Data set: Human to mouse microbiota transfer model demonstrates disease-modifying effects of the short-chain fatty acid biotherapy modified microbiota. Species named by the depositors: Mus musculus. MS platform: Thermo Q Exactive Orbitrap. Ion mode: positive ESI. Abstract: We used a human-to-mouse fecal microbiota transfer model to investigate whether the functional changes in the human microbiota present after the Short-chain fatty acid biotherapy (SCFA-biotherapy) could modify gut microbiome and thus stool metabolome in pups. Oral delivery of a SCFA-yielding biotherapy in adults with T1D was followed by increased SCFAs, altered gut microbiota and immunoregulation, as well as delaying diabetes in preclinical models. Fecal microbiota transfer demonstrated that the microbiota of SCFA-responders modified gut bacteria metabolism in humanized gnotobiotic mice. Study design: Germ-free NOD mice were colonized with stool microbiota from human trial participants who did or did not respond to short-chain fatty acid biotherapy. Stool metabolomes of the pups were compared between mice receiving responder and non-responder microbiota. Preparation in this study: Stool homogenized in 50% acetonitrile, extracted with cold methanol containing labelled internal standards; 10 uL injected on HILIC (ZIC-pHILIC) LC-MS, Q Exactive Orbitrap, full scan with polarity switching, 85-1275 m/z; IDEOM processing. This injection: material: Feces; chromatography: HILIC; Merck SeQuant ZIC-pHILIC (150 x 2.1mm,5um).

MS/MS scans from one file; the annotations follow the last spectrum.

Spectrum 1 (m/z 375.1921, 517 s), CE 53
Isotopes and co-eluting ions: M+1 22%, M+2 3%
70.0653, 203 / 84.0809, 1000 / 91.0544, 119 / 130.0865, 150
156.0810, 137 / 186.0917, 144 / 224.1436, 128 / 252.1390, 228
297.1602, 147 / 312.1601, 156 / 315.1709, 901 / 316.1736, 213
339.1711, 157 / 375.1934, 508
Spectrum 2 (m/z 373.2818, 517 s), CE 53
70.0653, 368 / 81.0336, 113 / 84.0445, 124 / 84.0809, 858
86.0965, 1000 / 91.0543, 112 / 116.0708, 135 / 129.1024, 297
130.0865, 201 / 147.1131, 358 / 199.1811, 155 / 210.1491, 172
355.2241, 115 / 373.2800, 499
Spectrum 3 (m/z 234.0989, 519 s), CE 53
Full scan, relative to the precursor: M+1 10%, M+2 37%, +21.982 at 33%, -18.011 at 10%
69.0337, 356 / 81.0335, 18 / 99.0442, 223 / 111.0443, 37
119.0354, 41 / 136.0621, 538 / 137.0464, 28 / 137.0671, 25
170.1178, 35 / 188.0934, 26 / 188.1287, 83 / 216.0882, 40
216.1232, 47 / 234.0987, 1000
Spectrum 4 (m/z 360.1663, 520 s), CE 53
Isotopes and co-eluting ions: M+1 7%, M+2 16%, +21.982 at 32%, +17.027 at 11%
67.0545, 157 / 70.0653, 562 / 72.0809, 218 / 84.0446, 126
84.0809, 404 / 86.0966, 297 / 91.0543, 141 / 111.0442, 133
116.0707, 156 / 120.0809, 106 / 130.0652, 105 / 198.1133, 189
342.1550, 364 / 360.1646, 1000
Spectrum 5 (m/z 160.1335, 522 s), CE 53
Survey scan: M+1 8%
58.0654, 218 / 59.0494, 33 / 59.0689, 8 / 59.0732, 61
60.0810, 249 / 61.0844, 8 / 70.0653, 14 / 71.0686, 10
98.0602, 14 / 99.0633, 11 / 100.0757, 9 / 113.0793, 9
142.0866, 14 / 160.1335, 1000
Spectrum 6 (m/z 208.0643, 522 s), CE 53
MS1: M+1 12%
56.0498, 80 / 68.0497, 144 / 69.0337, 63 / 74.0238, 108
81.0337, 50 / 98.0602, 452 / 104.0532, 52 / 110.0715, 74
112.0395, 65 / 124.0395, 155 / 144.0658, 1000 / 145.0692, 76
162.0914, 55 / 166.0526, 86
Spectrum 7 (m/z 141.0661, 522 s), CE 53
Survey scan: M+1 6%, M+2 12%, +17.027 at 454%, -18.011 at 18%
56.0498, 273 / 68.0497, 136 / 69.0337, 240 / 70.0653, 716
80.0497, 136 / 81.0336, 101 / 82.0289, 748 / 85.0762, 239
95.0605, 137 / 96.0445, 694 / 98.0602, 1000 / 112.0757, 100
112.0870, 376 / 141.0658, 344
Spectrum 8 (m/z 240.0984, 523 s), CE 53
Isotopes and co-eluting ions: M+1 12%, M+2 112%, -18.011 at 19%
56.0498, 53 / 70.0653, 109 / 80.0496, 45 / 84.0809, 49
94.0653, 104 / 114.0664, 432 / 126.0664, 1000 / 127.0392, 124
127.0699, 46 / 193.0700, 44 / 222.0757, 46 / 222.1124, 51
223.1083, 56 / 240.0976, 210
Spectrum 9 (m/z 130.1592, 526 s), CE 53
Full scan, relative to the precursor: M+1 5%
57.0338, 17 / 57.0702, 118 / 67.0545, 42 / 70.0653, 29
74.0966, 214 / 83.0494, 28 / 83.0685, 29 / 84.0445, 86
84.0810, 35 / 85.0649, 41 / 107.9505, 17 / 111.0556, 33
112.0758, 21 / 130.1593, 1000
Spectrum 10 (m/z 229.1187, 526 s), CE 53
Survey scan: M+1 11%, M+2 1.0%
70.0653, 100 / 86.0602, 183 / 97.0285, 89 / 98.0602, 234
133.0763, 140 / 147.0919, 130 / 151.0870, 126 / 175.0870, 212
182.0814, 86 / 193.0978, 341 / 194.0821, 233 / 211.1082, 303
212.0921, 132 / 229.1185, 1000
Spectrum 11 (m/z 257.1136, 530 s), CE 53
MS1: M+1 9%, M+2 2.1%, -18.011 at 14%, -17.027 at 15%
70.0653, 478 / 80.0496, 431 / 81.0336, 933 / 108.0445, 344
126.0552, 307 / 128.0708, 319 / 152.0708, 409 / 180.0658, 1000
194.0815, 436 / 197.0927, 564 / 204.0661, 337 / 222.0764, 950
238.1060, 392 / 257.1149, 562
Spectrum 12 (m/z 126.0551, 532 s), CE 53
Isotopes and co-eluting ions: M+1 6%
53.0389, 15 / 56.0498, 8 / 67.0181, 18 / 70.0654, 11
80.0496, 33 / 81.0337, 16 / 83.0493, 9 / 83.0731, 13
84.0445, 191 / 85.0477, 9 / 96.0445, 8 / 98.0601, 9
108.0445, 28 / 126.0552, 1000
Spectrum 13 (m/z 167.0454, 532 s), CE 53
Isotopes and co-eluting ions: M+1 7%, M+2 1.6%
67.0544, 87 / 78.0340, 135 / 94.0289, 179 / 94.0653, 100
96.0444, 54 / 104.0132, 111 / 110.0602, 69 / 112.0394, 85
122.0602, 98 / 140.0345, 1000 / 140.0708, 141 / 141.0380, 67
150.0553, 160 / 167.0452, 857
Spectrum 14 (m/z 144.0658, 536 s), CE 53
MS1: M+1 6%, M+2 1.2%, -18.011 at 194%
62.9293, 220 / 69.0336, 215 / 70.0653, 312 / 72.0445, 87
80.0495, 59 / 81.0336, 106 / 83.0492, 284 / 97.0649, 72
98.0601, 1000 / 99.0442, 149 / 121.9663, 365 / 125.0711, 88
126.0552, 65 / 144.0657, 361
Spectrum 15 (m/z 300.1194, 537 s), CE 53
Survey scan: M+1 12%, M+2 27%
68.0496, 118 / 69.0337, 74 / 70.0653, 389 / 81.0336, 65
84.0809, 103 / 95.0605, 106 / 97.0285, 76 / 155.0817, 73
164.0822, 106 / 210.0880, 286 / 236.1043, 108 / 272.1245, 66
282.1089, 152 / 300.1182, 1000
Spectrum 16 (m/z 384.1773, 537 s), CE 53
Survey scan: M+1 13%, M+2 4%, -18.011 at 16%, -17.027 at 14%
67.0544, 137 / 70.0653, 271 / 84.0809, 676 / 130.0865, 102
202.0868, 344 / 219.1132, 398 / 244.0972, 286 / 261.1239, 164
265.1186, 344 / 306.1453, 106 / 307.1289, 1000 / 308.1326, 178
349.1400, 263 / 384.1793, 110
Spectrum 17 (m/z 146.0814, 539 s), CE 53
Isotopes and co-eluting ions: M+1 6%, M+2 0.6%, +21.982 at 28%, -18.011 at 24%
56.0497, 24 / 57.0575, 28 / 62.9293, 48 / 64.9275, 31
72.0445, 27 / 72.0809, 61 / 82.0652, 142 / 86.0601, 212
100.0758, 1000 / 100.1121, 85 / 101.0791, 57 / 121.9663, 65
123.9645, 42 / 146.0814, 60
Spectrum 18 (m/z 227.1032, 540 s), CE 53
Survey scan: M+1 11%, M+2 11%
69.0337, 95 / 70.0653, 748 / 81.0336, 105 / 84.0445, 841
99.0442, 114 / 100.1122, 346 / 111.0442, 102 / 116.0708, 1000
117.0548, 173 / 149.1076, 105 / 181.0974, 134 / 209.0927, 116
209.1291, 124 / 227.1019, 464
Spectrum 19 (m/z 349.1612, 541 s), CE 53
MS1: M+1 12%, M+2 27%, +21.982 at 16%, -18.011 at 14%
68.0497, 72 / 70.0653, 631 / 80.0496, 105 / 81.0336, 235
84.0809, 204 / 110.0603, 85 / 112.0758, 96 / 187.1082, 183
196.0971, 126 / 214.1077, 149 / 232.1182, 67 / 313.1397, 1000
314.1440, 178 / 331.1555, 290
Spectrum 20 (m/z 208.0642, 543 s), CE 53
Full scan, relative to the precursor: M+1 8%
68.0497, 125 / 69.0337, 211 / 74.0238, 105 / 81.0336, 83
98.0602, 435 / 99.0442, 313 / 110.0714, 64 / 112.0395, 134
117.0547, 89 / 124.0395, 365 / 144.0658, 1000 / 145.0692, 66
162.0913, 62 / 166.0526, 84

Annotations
1 (375.1921): Likely formula C20H26N2O5 ([M+H]+, ion C20H27N2O5+).
Fragment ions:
70.0653: C4H8N+
84.0809: C5H10N+
91.0544: C7H7+
130.0865: C6H12NO2+
156.0810: C11H10N+
186.0917: C12H12NO+
224.1436: C16H18N+
252.1390: C17H18NO+
297.1602: C18H21N2O2+ (loss of C2H6O3)
312.1601: C19H22NO3+ (loss of CH5NO2)
315.1709: C18H23N2O3+ (loss of C2H4O2)
339.1711: C20H23N2O3+ (loss of 2 H2O)
375.1934: precursor
2 (373.2818): Formula C18H36N4O4, ion [M+H]+. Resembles isoleucylisoleucyllysine (CCC(C)C(N)C(=O)NC(C(=O)NC(CCCCN)C(=O)O)C(C)CC) but not peak for peak; possibly an isomer.
Fragment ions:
70.0653: C4H8N+
84.0445: C4H6NO+
84.0809: C5H10N+
86.0965: C5H12N+
116.0708: C5H10NO2+
129.1024: C6H13N2O+
130.0865: C6H12NO2+
147.1131: C6H15N2O2+
199.1811: C11H23N2O+
373.2800: precursor
3 (234.0989): Ion formula C10H12N5O2+; adduct and structure open.
Fragment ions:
69.0337: C4H5O+
99.0442: C5H7O2+
111.0443: C6H7O2+
119.0354: C5H3N4+
136.0621: C5H6N5+ (loss of C5H6O2)
137.0464: C5H5N4O+ (loss of C5H7NO)
188.0934: C9H10N5+ (loss of CH2O2)
216.0882: C10H10N5O+ (loss of H2O)
234.0987: precursor
4 (360.1663): Ion formula probably C16H26NO8+.
Fragment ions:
67.0545: C5H7+
70.0653: C4H8N+
72.0809: C4H10N+
84.0446: C4H6NO+
84.0809: C5H10N+
86.0966: C5H12N+
91.0543: C7H7+
111.0442: C6H7O2+
116.0707: C5H10NO2+
120.0809: C8H10N+
130.0652: C9H8N+
198.1133: C10H16NO3+
342.1550: C16H24NO7+ (loss of H2O)
360.1646: precursor
5 (160.1335): Ion formula C8H18NO2+; adduct and structure open.
Fragment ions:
58.0654: C3H8N+
59.0494: C3H7O+
60.0810: C3H10N+
70.0653: C4H8N+ (loss of C4H10O2)
98.0602: C5H8NO+ (loss of C3H10O)
160.1335: precursor
6 (208.0643): Likely formula C7H13NO4S ([M+H]+, ion C7H14NO4S+).
Fragment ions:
56.0498: C3H6N+
68.0497: C4H6N+
69.0337: C4H5O+
74.0238: C2H4NO2+
81.0337: C5H5O+
98.0602: C5H8NO+
104.0532: C4H10NS+
112.0395: C5H6NO2+ (loss of C2H8O2S)
124.0395: C6H6NO2+ (loss of CH8O2S)
144.0658: C6H10NO3+ (loss of CH4OS)
166.0526: C5H12NO3S+ (loss of C2H2O)
Ranked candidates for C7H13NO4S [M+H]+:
N-Acetylmethionine sulfoxide, CC(=O)NC(CCS(C)=O)C(=O)O, p=0.18
not listed, p=0.82
7 (141.0661): Ion formula C6H9N2O2+; adduct and structure open.
Fragment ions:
56.0498: C3H6N+ (loss of C3H3NO2)
68.0497: C4H6N+ (loss of C2H3NO2)
69.0337: C4H5O+ (loss of C2H4N2O)
70.0653: C4H8N+ (loss of C2HNO2)
80.0497: C5H6N+ (loss of CH3NO2)
81.0336: C5H5O+ (loss of CH4N2O)
82.0289: C4H4NO+ (loss of C2H5NO)
85.0762: C4H9N2+ (loss of C2O2)
95.0605: C5H7N2+ (loss of CH2O2)
96.0445: C5H6NO+ (loss of CH3NO)
98.0602: C5H8NO+ (loss of HNCO)
141.0658: precursor
8 (240.0984): Ion formula C10H14N3O4+; adduct and structure open.
Fragment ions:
56.0498: C3H6N+
70.0653: C4H8N+
80.0496: C5H6N+
84.0809: C5H10N+
94.0653: C6H8N+
114.0664: C4H8N3O+
126.0664: C5H8N3O+
127.0392: C6H7O3+
240.0976: precursor
Ranked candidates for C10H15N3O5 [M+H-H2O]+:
5-Methylcytidine, Cc1cn(C2OC(CO)C(O)C2O)c(=O)nc1N, p=0.13
not listed, p=0.87
9 (130.1592): Ion formula C8H20N+; adduct and structure open. Class: Organonitrogen compounds.
Fragment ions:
57.0702: C4H9+ (loss of C4H11N)
74.0966: C4H12N+ (loss of C4H8)
130.1593: precursor
10 (229.1187): Ion formula C10H17N2O4+; adduct and structure open.
Fragment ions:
70.0653: C4H8N+
86.0602: C4H8NO+
97.0285: C5H5O2+
98.0602: C5H8NO+
133.0763: C8H9N2+ (loss of C2H8O4)
147.0919: C9H11N2+ (loss of CH6O4)
151.0870: C8H11N2O+ (loss of C2H6O3)
175.0870: C10H11N2O+ (loss of 3 H2O)
182.0814: C9H12NO3+ (loss of CH5NO)
193.0978: C10H13N2O2+ (loss of 2 H2O)
194.0821: C10H12NO3+ (loss of H2O + NH3)
211.1082: C10H15N2O3+ (loss of H2O)
212.0921: C10H14NO4+ (loss of NH3)
229.1185: precursor
11 (257.1136): Likely formula C11H16N2O5 ([M+H]+, ion C11H17N2O5+).
Fragment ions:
70.0653: C4H8N+
80.0496: C5H6N+
81.0336: C5H5O+
108.0445: C6H6NO+
126.0552: C6H8NO2+
128.0708: C6H10NO2+
152.0708: C8H10NO2+
180.0658: C9H10NO3+ (loss of C2H7NO2)
194.0815: C10H12NO3+ (loss of CH5NO2)
197.0927: C9H13N2O3+ (loss of C2H4O2)
204.0661: C11H10NO3+ (loss of 2 H2O + NH3)
222.0764: C11H12NO4+ (loss of H2O + NH3)
257.1149: precursor
12 (126.0551): Ion formula C6H8NO2+; adduct and structure open. Possibly an in-source product of 11.
Fragment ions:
53.0389: C4H5+ (loss of C2H3NO2)
56.0498: C3H6N+ (loss of C3H2O2)
67.0181: C4H3O+ (loss of C2H5NO)
70.0654: C4H8N+ (loss of C2O2)
80.0496: C5H6N+ (loss of CH2O2)
81.0337: C5H5O+ (loss of CH3NO)
83.0493: C5H7O+ (loss of HNCO)
84.0445: C4H6NO+ (loss of C2H2O)
96.0445: C5H6NO+ (loss of CH2O)
98.0601: C5H8NO+ (loss of CO)
108.0445: C6H6NO+ (loss of H2O)
126.0552: precursor
13 (167.0454): Likely formula C7H6N2O3 ([M+H]+, ion C7H7N2O3+).
Fragment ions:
67.0544: C5H7+ (loss of C2N2O3)
78.0340: C5H4N+ (loss of C2H3NO3)
94.0289: C5H4NO+ (loss of C2H3NO2)
96.0444: C5H6NO+ (loss of C2HNO2)
112.0394: C5H6NO2+ (loss of C2HNO)
140.0345: C6H6NO3+ (loss of HCN)
167.0452: precursor
14 (144.0658): Ion formula C6H10NO3+; adduct and structure open.
Fragment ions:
69.0336: C4H5O+ (loss of C2H5NO2)
70.0653: C4H8N+ (loss of C2H2O3)
72.0445: C3H6NO+ (loss of C3H4O2)
80.0495: C5H6N+ (loss of CH2O2 + H2O)
81.0336: C5H5O+ (loss of CH5NO2)
83.0492: C5H7O+ (loss of CH3NO2)
98.0601: C5H8NO+ (loss of CH2O2)
99.0442: C5H7O2+ (loss of CH3NO)
126.0552: C6H8NO2+ (loss of H2O)
144.0657: precursor
15 (300.1194): Ion formula probably C12H18N3O6+.
Fragment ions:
68.0496: C4H6N+
69.0337: C4H5O+
70.0653: C4H8N+
81.0336: C5H5O+
84.0809: C5H10N+
95.0605: C5H7N2+
97.0285: C5H5O2+
155.0817: C7H11N2O2+
164.0822: C8H10N3O+
210.0880: C9H12N3O3+ (loss of C3H6O3)
236.1043: C11H14N3O3+ (loss of CH2O2 + H2O)
272.1245: C11H18N3O5+ (loss of CO)
282.1089: C12H16N3O5+ (loss of H2O)
300.1182: precursor
16 (384.1773): Ion formula probably C17H26N3O7+.
Fragment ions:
67.0544: C5H7+
70.0653: C4H8N+
84.0809: C5H10N+
130.0865: C6H12NO2+
202.0868: C12H12NO2+
219.1132: C12H15N2O2+
244.0972: C14H14NO3+
261.1239: C14H17N2O3+
265.1186: C13H17N2O4+
306.1453: C15H20N3O4+ (loss of C2H6O3)
307.1289: C15H19N2O5+ (loss of C2H7NO2)
349.1400: C17H21N2O6+ (loss of H2O + NH3)
384.1793: precursor
17 (146.0814): Likely formula C6H11NO3 ([M+H]+, ion C6H12NO3+). Class: Carboxylic acids and derivatives.
Fragment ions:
72.0809: C4H10N+ (loss of C2H2O3)
82.0652: C5H8N+ (loss of CH2O2 + H2O)
86.0601: C4H8NO+ (loss of C2H4O2)
100.0758: C5H10NO+ (loss of CH2O2)
146.0814: precursor
18 (227.1032): Formula C10H14N2O4, ion [M+H]+. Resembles PyroGlu-Pro (O=C1CCC(C(=O)N2CCCC2C(=O)O)N1) but not peak for peak; possibly an isomer. The isomer carbidopa (CC(Cc1ccc(O)c(O)c1)(NN)C(=O)O) fits about as well. Compound class: Organic acids and derivatives > Carboxylic acids and derivatives.
Fragment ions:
70.0653: C4H8N+
84.0445: C4H6NO+
116.0708: C5H10NO2+
181.0974: C9H13N2O2+ (loss of CH2O2)
209.0927: C10H13N2O3+ (loss of H2O)
227.1019: precursor
19 (349.1612): Likely formula C14H24N2O8 ([M+H]+, ion C14H25N2O8+).
Fragment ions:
68.0497: C4H6N+
70.0653: C4H8N+
80.0496: C5H6N+
81.0336: C5H5O+
84.0809: C5H10N+
110.0603: C6H8NO+
112.0758: C6H10NO+
187.1082: C8H15N2O3+
196.0971: C10H14NO3+
214.1077: C10H16NO4+
232.1182: C10H18NO5+
313.1397: C14H21N2O6+ (loss of 2 H2O)
20 (208.0642): Likely formula C7H13NO4S ([M+H]+, ion C7H14NO4S+). Class: Carboxylic acids and derivatives.
Fragment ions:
68.0497: C4H6N+
69.0337: C4H5O+
74.0238: C2H4NO2+
81.0336: C5H5O+
98.0602: C5H8NO+
99.0442: C5H7O2+
112.0395: C5H6NO2+ (loss of C2H8O2S)
117.0547: C5H9O3+ (loss of C2H5NOS)
124.0395: C6H6NO2+ (loss of CH8O2S)
144.0658: C6H10NO3+ (loss of CH4OS)
166.0526: C5H12NO3S+ (loss of C2H2O)
Ranked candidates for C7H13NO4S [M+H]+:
N-Acetylmethionine sulfoxide, CC(=O)NC(CCS(C)=O)C(=O)O, p=0.18
not listed, p=0.82
